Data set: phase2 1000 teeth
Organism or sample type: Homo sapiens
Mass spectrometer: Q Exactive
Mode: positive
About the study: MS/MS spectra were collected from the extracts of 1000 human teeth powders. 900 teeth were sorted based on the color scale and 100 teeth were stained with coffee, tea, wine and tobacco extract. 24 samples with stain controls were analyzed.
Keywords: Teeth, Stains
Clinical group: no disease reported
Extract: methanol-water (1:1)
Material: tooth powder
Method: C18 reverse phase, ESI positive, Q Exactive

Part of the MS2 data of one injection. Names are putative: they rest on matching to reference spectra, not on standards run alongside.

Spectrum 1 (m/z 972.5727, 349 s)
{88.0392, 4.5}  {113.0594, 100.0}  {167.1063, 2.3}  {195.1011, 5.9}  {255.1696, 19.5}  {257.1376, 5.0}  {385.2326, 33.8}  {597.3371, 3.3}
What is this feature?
Not annotated.

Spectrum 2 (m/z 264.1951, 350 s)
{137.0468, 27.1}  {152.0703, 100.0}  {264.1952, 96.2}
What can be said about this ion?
C16H26NO2+; most likely C16H25NO2 as [M+H]+. No structure assigned.
Annotated peaks: 264.1952 precursor; 152.0703 C8H10NO2+; 137.0468 C7H7NO2+•
Possible structures for C16H25NO2 [M+H]+ (probability): 2-ethylhexyl 4-(methylamino)benzoate, CCCCC(CC)COC(=O)c1ccc(NC)cc1, p=30%; octan-2-yl 4-(methylamino)benzoate, CCCCCCC(C)OC(=O)c1ccc(NC)cc1, p=8%; something else, p=62%

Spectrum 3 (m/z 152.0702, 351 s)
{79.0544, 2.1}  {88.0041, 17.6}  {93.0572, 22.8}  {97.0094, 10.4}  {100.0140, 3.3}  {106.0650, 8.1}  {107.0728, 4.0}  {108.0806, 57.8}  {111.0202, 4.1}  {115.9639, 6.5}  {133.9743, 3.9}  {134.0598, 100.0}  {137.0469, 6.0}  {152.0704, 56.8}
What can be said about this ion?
Composition C8H10NO2+; not identified further. Class: Benzene and substituted derivatives.
Annotated peaks: 152.0704 precursor; 134.0598 C8H8NO+ (H2O lost); 108.0806 C7H10N+ (CO2 lost); 106.0650 C7H8N+ (CH2O2 lost); 93.0572 C6H7N+•

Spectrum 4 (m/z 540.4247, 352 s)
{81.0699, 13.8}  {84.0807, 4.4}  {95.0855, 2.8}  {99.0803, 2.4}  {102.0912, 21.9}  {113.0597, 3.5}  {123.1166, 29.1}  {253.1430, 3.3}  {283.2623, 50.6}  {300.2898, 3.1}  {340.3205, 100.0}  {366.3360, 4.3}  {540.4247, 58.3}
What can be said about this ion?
Composition C31H58NO6+; not identified further. Class: Fatty Acyls.
Annotated peaks: 540.4247 precursor; 366.3360 C23H44NO2+; 340.3205 C21H42NO2+; 283.2623 C18H35O2+; 123.1166 C9H15+; 102.0912 C5H12NO+; 84.0807 C5H10N+; 81.0699 C6H9+

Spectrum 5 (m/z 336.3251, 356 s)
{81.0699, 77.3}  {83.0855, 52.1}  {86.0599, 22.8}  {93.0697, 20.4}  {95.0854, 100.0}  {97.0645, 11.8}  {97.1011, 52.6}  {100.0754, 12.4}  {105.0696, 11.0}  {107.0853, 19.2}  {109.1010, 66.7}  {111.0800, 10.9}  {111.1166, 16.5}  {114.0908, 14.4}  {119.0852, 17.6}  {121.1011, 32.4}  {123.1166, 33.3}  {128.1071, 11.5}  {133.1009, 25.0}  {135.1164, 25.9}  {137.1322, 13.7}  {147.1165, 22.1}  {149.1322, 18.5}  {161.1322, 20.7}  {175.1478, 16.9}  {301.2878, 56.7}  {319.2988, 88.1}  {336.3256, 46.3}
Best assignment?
C22H42NO+; most likely C22H41NO as [M+H]+. No structure assigned.
Annotated peaks: 336.3256 precursor; 319.2988 C22H39O+ (NH3 lost); 301.2878 C22H37+ (H2O + NH3 lost); 175.1478 C13H19+; 161.1322 C12H17+; 149.1322 C11H17+; 147.1165 C11H15+; 137.1322 C10H17+; 135.1164 C10H15+; 133.1009 C10H13+; 128.1071 C7H14NO+; 123.1166 C9H15+; 121.1011 C9H13+; 119.0852 C9H11+; 114.0908 C6H12NO+; 111.1166 C8H15+; 111.0800 C7H11O+; 109.1010 C8H13+; 107.0853 C8H11+; 105.0696 C8H9+; 100.0754 C5H10NO+; 97.1011 C7H13+; 97.0645 C6H9O+; 95.0854 C7H11+; 93.0697 C7H9+; 86.0599 C4H8NO+; 83.0855 C6H11+; 81.0699 C6H9+

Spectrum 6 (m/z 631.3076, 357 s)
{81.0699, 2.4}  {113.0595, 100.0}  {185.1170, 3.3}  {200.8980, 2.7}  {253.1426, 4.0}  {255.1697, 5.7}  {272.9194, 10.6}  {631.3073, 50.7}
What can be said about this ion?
No confident match or formula.

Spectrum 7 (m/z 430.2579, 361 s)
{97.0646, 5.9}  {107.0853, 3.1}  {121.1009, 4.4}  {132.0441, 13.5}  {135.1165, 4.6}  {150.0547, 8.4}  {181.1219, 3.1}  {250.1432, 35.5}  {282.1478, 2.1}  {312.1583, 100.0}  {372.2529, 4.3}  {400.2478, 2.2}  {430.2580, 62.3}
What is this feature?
Composition C25H36NO5+; not identified further.
Annotated peaks: 430.2580 precursor; 372.2529 C23H34NO3+ (C2H2O2 lost); 312.1583 C19H22NO3+; 250.1432 C14H20NO3+; 150.0547 C8H8NO2+; 135.1165 C10H15+; 132.0441 C8H6NO+; 121.1009 C9H13+; 97.0646 C6H9O+

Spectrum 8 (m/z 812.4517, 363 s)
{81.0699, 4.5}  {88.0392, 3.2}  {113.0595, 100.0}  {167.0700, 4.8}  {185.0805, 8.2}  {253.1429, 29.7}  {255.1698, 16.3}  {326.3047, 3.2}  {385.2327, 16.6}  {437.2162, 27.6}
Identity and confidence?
Unassigned.

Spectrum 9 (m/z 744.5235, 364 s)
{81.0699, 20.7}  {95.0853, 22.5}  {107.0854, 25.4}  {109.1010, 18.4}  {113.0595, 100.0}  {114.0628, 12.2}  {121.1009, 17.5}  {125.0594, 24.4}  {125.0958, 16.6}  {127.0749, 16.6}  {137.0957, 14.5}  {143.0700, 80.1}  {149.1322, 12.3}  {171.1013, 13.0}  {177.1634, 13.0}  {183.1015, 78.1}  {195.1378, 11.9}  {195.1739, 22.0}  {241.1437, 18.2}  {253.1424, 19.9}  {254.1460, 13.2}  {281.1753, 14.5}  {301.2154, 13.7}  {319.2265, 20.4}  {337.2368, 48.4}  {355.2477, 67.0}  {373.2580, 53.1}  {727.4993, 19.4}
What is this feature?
Composition C40H74NO11+; not identified further.
Annotated peaks: 727.4993 C40H71O11+ (NH3 lost); 373.2580 C20H37O6+; 355.2477 C20H35O5+; 337.2368 C20H33O4+; 319.2265 C20H31O3+; 301.2154 C20H29O2+; 281.1753 C16H25O4+; 253.1424 C14H21O4+; 241.1437 C13H21O4+; 195.1739 C13H23O+; 195.1378 C12H19O2+; 183.1015 C10H15O3+; 177.1634 C13H21+; 171.1013 C9H15O3+; 149.1322 C11H17+; 143.0700 C7H11O3+; 137.0957 C9H13O+; 127.0749 C7H11O2+; 125.0958 C8H13O+; 125.0594 C7H9O2+; 121.1009 C9H13+; 113.0595 C6H9O2+; 109.1010 C8H13+; 107.0854 C8H11+; 95.0853 C7H11+; 81.0699 C6H9+

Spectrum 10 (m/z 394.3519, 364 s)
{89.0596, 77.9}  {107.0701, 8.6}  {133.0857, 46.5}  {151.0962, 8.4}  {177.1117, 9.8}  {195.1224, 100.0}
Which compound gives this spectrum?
C21H48NO5+; most likely C21H44O5 as [M+NH4]+. No structure assigned. Class: Organooxygen compounds.
Annotated peaks: 195.1224 C8H19O5+; 151.0962 C6H15O4+; 107.0701 C4H11O3+
Possible structures for C21H44O5 [M+NH4]+ (probability): 2-[2-[2-(2-tridecoxyethoxy)ethoxy]ethoxy]ethanol, CCCCCCCCCCCCCOCCOCCOCCOCCO, p=13%; 2-[2-[2-(2-tridecan-7-yloxyethoxy)ethoxy]ethoxy]ethanol, CCCCCCC(CCCCCC)OCCOCCOCCOCCO, p=6%; CCCCCCCCCCCC(C)OCCOCCOCCOCCO (in silico), p=4%; something else, p=77%

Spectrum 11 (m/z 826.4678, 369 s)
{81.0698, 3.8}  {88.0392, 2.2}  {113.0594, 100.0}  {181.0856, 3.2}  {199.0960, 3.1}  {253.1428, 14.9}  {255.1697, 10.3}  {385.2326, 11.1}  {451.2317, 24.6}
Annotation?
Unknown.

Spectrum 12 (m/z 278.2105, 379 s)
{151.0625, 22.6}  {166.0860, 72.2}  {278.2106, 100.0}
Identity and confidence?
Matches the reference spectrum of 2-Ethylhexyl 4-(dimethylamino)benzoate. Formula C17H27NO2, ion [M+H]+, structure C(CCC)C(CC)COC(=O)c1ccc(N(C)C)cc1. The spectrum does not separate it from Terbucarb (CNC(=O)Oc1c(C(C)(C)C)cc(C)cc1C(C)(C)C).
Annotated peaks: 278.2106 precursor; 166.0860 C9H12NO2+; 151.0625 C8H9NO2+•
